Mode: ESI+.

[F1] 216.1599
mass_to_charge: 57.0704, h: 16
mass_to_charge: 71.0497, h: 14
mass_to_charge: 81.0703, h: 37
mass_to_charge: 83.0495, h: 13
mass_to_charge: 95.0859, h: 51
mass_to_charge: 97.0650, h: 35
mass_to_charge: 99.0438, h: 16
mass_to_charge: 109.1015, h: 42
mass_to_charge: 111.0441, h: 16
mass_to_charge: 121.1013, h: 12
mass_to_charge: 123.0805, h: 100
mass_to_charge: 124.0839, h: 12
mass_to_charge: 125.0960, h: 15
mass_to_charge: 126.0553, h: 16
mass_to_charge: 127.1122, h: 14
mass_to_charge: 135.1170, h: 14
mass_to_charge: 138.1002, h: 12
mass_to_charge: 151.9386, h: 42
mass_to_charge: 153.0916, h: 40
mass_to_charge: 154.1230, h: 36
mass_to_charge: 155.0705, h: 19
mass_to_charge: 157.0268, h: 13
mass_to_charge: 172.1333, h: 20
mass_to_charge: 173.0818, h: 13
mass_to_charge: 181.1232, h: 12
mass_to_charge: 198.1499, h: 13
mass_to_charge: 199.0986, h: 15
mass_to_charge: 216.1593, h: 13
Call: Ion formula C11H22NO3+; adduct and structure open. Retention 1.9 min.
Peak formulas, by exact mass: 57.0704 C4H9+; 71.0497 C4H7O+; 81.0703 C6H9+; 83.0495 C5H7O+; 95.0859 C7H11+; 97.0650 C6H9O+; 99.0438 C5H7O2+; 109.1015 C8H13+; 111.0441 C6H7O2+; 121.1013 C9H13+ loss of C2H9NO3; 123.0805 C8H11O+ loss of C3H11NO2; 125.0960 C8H13O+ loss of C3H9NO2; 127.1122 C8H15O+ loss of C3H7NO2; 135.1170 C10H15+ loss of CH7NO3; 153.0916 C9H13O2+ loss of C2H9NO; 154.1230 C9H16NO+ loss of C2H6O2; 172.1333 C9H18NO2+ loss of C2H4O; 181.1232 C11H17O2+ loss of H2O + NH3; 198.1499 C11H20NO2+ loss of H2O; 216.1593 C11H22NO3+ precursor

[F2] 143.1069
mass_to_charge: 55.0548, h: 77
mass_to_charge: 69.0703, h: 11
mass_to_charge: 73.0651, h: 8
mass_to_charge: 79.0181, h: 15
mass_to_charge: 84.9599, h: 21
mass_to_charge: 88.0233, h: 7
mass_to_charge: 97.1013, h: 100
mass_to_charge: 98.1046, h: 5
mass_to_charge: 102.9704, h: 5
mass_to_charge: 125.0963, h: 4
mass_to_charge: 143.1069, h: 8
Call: Ion formula C8H15O2+; adduct and structure open. May be an in-source fragment. Retention 1.9 min.
Peak formulas, by exact mass: 55.0548 C4H7+ loss of C4H8O2; 69.0703 C5H9+ loss of C3H6O2; 73.0651 C4H9O+ loss of C4H6O; 97.1013 C7H13+ loss of CH2O2; 125.0963 C8H13O+ loss of H2O; 143.1069 C8H15O2+ precursor

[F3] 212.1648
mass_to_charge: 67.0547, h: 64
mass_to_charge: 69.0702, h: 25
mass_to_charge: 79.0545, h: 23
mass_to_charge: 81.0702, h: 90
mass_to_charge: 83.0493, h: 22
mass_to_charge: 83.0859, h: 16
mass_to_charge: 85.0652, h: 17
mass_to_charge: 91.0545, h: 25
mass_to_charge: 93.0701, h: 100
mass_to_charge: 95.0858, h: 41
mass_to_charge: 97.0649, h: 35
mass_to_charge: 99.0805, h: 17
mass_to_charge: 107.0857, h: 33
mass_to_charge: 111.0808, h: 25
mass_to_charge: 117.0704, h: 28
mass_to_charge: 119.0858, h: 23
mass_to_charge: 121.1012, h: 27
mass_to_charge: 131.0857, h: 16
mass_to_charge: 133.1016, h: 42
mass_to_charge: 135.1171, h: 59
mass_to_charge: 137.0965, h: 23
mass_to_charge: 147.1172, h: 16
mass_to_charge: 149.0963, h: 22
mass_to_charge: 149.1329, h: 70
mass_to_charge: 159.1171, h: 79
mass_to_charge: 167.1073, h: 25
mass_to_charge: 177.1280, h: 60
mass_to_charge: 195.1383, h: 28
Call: Ion formula C12H22NO2+; adduct and structure open. Retention 2.3 min.
Peak formulas, by exact mass: 67.0547 C5H7+; 69.0702 C5H9+; 79.0545 C6H7+; 81.0702 C6H9+; 83.0493 C5H7O+; 83.0859 C6H11+; 85.0652 C5H9O+; 91.0545 C7H7+; 93.0701 C7H9+; 95.0858 C7H11+; 97.0649 C6H9O+; 99.0805 C6H11O+; 107.0857 C8H11+; 111.0808 C7H11O+; 117.0704 C9H9+ loss of C3H13NO2; 119.0858 C9H11+ loss of C3H11NO2; 121.1012 C9H13+ loss of C3H9NO2; 131.0857 C10H11+ loss of C2H11NO2; 133.1016 C10H13+ loss of C2H9NO2; 135.1171 C10H15+ loss of C2H7NO2; 137.0965 C9H13O+ loss of C3H9NO; 147.1172 C11H15+ loss of CH7NO2; 149.0963 C10H13O+ loss of C2H9NO; 149.1329 C11H17+ loss of CH5NO2; 159.1171 C12H15+ loss of 2 H2O + NH3; 167.1073 C10H15O2+ loss of C2H7N; 177.1280 C12H17O+ loss of H2O + NH3; 195.1383 C12H19O2+ loss of NH3

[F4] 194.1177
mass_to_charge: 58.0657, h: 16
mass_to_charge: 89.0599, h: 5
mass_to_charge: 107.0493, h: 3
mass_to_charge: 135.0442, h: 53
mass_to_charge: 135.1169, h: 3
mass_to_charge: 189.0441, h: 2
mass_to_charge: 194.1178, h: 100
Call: Ion formula C11H16NO2+; adduct and structure open. Retention 2.6 min.
Peak formulas, by exact mass: 58.0657 C3H8N+; 107.0493 C7H7O+ loss of C4H9NO; 135.0442 C8H7O2+ loss of C3H9N; 135.1169 C10H15+ loss of CHNO2; 194.1178 C11H16NO2+ precursor
Possible structures for C11H16NO2 [M]+ (probability): (4-carboxyphenyl)methyl-trimethylazanium, C[N+](C)(C)Cc1ccc(C(=O)O)cc1: 30%; none of these: 70%

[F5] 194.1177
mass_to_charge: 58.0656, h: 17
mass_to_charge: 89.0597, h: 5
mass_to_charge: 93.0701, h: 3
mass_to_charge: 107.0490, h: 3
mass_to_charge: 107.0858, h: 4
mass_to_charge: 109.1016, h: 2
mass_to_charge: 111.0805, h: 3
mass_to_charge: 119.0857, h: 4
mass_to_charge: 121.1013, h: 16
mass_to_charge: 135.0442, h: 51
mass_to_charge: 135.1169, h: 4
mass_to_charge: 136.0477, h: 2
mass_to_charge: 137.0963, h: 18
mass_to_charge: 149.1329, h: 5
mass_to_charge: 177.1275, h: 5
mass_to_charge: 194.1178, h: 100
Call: Ion formula C11H16NO2+; adduct and structure open. Retention 2.8 min.
Peak formulas, by exact mass: 58.0656 C3H8N+; 93.0701 C7H9+; 107.0490 C7H7O+ loss of C4H9NO; 107.0858 C8H11+ loss of C3H5NO2; 109.1016 C8H13+ loss of C3H3NO2; 111.0805 C7H11O+ loss of C4H5NO; 119.0857 C9H11+ loss of C2H5NO2; 121.1013 C9H13+ loss of C2H3NO2; 135.0442 C8H7O2+ loss of C3H9N; 135.1169 C10H15+ loss of CHNO2; 137.0963 C9H13O+ loss of C2H3NO; 194.1178 C11H16NO2+ precursor
Possible structures for C11H16NO2 [M]+ (probability): (4-carboxyphenyl)methyl-trimethylazanium, C[N+](C)(C)Cc1ccc(C(=O)O)cc1: 30%; none of these: 70%

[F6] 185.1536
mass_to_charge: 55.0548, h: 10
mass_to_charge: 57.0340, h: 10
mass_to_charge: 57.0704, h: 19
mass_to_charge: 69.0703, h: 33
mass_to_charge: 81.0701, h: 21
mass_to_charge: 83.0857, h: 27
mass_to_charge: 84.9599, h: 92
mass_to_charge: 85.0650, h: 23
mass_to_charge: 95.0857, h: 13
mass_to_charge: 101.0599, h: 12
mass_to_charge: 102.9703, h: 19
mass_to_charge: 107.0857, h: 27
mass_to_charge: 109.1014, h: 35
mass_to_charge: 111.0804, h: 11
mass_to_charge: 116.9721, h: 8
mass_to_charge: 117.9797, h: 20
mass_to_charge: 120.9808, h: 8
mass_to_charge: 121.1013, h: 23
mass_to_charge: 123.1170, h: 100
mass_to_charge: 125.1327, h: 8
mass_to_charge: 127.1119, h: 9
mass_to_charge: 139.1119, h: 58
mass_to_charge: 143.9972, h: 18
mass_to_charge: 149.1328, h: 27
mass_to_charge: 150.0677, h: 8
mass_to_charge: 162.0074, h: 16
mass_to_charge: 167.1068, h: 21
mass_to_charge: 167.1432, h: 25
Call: C11H21O2+; most likely C11H20O2 as [M+H]+. No structure assigned. Retention 3.0 min.
Peak formulas, by exact mass: 55.0548 C4H7+; 57.0340 C3H5O+; 57.0704 C4H9+; 69.0703 C5H9+; 81.0701 C6H9+; 83.0857 C6H11+; 85.0650 C5H9O+; 95.0857 C7H11+ loss of C4H10O2; 101.0599 C5H9O2+ loss of C6H12; 107.0857 C8H11+ loss of C3H10O2; 109.1014 C8H13+ loss of C3H8O2; 111.0804 C7H11O+ loss of C4H10O; 121.1013 C9H13+ loss of C2H8O2; 123.1170 C9H15+ loss of C2H6O2; 125.1327 C9H17+ loss of C2H4O2; 127.1119 C8H15O+ loss of C3H6O; 139.1119 C9H15O+ loss of C2H6O; 149.1328 C11H17+ loss of 2 H2O; 167.1432 C11H19O+ loss of H2O
Possible structures for C11H20O2 [M+H]+ (probability): undecane-2,9-dione, CCC(=O)CCCCCCC(C)=O: 10%; CCC(=O)C1(C)CC(O)CC1(C)C: 4%; none of these: 86%

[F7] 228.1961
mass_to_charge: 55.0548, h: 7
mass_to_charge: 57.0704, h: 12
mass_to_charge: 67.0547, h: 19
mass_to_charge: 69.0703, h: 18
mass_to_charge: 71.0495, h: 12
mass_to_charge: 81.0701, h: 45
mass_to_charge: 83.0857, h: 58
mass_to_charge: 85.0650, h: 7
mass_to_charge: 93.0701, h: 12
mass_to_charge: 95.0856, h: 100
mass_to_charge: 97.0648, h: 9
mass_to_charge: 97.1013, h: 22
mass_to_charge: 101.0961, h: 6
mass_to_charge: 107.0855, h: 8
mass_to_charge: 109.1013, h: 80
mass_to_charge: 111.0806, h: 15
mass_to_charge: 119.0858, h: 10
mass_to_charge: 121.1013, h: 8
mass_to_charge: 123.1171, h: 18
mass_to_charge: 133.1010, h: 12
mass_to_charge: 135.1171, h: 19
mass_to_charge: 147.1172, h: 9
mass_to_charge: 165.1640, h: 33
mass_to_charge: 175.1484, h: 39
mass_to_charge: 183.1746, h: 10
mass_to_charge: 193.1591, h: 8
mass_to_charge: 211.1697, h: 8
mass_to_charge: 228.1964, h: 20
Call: Ion formula C13H26NO2+; adduct and structure open. Class: Fatty Acyls. Retention 3.1 min.
Peak formulas, by exact mass: 55.0548 C4H7+; 57.0704 C4H9+; 67.0547 C5H7+; 69.0703 C5H9+; 71.0495 C4H7O+; 81.0701 C6H9+; 83.0857 C6H11+; 85.0650 C5H9O+; 93.0701 C7H9+; 95.0856 C7H11+; 97.0648 C6H9O+; 97.1013 C7H13+; 101.0961 C6H13O+; 107.0855 C8H11+; 109.1013 C8H13+; 111.0806 C7H11O+; 119.0858 C9H11+; 121.1013 C9H13+; 123.1171 C9H15+; 133.1010 C10H13+ loss of C3H13NO2; 135.1171 C10H15+ loss of C3H11NO2; 147.1172 C11H15+ loss of C2H11NO2; 165.1640 C12H21+ loss of CH5NO2; 175.1484 C13H19+ loss of 2 H2O + NH3; 183.1746 C12H23O+ loss of CH3NO; 193.1591 C13H21O+ loss of H2O + NH3; 211.1697 C13H23O2+ loss of NH3; 228.1964 C13H26NO2+ precursor

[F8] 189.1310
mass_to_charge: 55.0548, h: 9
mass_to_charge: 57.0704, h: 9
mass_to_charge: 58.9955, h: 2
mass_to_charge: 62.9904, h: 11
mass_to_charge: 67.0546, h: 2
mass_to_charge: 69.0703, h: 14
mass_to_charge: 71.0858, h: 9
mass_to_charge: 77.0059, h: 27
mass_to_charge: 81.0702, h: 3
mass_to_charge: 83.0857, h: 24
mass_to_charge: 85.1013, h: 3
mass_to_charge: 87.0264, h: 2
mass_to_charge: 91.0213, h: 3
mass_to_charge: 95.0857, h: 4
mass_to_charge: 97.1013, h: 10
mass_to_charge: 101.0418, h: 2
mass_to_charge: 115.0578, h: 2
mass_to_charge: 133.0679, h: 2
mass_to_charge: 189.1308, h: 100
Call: C10H21OS+; most likely C10H20OS as [M+H]+. No structure assigned. Retention 3.1 min.
Peak formulas, by exact mass: 55.0548 C4H7+; 57.0704 C4H9+; 58.9955 C2H3S+; 62.9904 CH3OS+; 67.0546 C5H7+; 69.0703 C5H9+; 71.0858 C5H11+; 77.0059 C2H5OS+; 81.0702 C6H9+; 83.0857 C6H11+; 85.1013 C6H13+; 87.0264 C4H7S+; 91.0213 C3H7OS+ loss of C7H14; 95.0857 C7H11+ loss of C3H10OS; 97.1013 C7H13+ loss of C3H8OS; 101.0418 C5H9S+ loss of C5H12O; 115.0578 C6H11S+ loss of C4H10O; 133.0679 C6H13OS+ loss of C4H8; 189.1308 C10H21OS+ precursor

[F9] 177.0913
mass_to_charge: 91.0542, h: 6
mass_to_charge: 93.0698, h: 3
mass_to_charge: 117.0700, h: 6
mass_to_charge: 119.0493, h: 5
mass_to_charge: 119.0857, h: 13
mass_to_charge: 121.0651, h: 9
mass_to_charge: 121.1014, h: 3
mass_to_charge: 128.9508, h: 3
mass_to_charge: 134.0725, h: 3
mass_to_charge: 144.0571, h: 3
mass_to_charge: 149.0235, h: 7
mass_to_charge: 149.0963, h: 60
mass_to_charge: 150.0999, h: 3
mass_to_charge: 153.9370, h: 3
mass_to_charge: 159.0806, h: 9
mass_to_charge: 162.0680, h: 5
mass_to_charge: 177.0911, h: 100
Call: Ion formula C11H13O2+; adduct and structure open. Retention 3.2 min.
Peak formulas, by exact mass: 91.0542 C7H7+ loss of C4H6O2; 93.0698 C7H9+ loss of C4H4O2; 117.0700 C9H9+ loss of C2H4O2; 119.0493 C8H7O+ loss of C3H6O; 119.0857 C9H11+ loss of C2H2O2; 121.0651 C8H9O+ loss of C3H4O; 121.1014 C9H13+ loss of C2O2; 149.0963 C10H13O+ loss of CO; 159.0806 C11H11O+ loss of H2O; 177.0911 C11H13O2+ precursor

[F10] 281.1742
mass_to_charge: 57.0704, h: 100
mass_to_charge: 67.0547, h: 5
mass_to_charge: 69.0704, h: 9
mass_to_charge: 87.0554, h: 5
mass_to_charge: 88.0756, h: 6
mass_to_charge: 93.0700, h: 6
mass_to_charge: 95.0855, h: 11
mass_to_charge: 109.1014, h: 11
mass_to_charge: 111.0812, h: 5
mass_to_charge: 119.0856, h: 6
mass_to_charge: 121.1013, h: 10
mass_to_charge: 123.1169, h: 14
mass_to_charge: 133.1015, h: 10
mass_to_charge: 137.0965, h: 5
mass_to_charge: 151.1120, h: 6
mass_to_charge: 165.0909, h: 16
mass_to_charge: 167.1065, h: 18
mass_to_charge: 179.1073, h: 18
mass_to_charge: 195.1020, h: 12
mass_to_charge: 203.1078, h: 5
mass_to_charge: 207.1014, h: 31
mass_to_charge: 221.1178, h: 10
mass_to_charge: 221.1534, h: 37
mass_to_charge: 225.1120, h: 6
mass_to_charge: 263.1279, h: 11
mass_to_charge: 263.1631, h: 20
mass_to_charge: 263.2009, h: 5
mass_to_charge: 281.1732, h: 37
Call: Best ion formula, uncertain: C16H25O4+. Retention 3.2 min.
Peak formulas, by exact mass: 57.0704 C4H9+; 67.0547 C5H7+; 69.0704 C5H9+; 93.0700 C7H9+; 95.0855 C7H11+; 109.1014 C8H13+; 111.0812 C7H11O+; 119.0856 C9H11+; 121.1013 C9H13+; 123.1169 C9H15+; 133.1015 C10H13+; 137.0965 C9H13O+; 151.1120 C10H15O+; 165.0909 C10H13O2+; 167.1065 C10H15O2+; 179.1073 C11H15O2+; 195.1020 C11H15O3+ loss of C5H10O; 203.1078 C13H15O2+ loss of C3H10O2; 207.1014 C12H15O3+ loss of C4H10O; 221.1178 C13H17O3+ loss of C3H8O; 221.1534 C14H21O2+ loss of C2H4O2; 225.1120 C12H17O4+ loss of C4H8; 263.1631 C16H23O3+ loss of H2O; 281.1732 C16H25O4+ precursor

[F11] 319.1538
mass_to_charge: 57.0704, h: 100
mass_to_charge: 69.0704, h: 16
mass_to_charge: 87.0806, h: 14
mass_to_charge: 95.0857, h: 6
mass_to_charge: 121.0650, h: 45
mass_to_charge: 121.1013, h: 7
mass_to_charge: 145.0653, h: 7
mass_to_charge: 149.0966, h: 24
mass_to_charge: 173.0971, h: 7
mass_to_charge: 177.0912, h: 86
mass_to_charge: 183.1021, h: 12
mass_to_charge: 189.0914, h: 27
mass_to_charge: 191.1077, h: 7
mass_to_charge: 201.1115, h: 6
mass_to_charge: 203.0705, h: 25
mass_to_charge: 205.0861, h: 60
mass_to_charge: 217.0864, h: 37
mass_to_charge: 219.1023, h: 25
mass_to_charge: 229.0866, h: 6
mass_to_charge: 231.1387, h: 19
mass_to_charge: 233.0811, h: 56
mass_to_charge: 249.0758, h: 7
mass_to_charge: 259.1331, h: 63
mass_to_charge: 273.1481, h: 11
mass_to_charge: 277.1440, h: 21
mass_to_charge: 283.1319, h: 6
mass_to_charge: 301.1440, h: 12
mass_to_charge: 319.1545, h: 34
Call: C18H23O5+; most likely C18H22O5 as [M+H]+. No structure assigned. Retention 3.3 min.
Peak formulas, by exact mass: 57.0704 C4H9+; 69.0704 C5H9+; 87.0806 C5H11O+; 95.0857 C7H11+; 121.0650 C8H9O+; 121.1013 C9H13+; 145.0653 C10H9O+; 149.0966 C10H13O+; 173.0971 C12H13O+; 177.0912 C11H13O2+; 183.1021 C10H15O3+; 189.0914 C12H13O2+; 191.1077 C12H15O2+; 201.1115 C10H17O4+; 203.0705 C12H11O3+; 205.0861 C12H13O3+; 217.0864 C13H13O3+; 219.1023 C13H15O3+; 229.0866 C14H13O3+ loss of C4H10O2; 231.1387 C15H19O2+ loss of C3H4O3; 233.0811 C13H13O4+ loss of C5H10O; 249.0758 C13H13O5+ loss of C5H10; 259.1331 C16H19O3+ loss of C2H4O2; 273.1481 C17H21O3+ loss of CH2O2; 277.1440 C16H21O4+ loss of C2H2O; 283.1319 C18H19O3+ loss of 2 H2O; 301.1440 C18H21O4+ loss of H2O; 319.1545 C18H23O5+ precursor

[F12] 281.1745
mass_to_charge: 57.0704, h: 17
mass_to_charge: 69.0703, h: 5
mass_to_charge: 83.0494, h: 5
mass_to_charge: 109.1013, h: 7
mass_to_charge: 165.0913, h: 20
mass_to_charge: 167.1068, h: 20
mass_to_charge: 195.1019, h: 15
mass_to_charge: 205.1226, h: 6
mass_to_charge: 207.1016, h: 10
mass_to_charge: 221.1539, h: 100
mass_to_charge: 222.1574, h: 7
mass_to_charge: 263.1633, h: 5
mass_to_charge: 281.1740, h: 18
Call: Ion formula C16H25O4+; adduct and structure open. Retention 3.4 min.
Peak formulas, by exact mass: 57.0704 C4H9+; 69.0703 C5H9+; 83.0494 C5H7O+; 109.1013 C8H13+; 165.0913 C10H13O2+; 167.1068 C10H15O2+; 195.1019 C11H15O3+ loss of C5H10O; 205.1226 C13H17O2+ loss of C3H8O2; 207.1016 C12H15O3+ loss of C4H10O; 221.1539 C14H21O2+ loss of C2H4O2; 263.1633 C16H23O3+ loss of H2O; 281.1740 C16H25O4+ precursor

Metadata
Source given for the study: environmental samples
Instrument: Q Exactive
Preparation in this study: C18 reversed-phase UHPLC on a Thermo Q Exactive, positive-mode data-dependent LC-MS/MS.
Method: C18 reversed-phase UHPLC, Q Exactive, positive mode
Study: EMP 500 Metabolomics
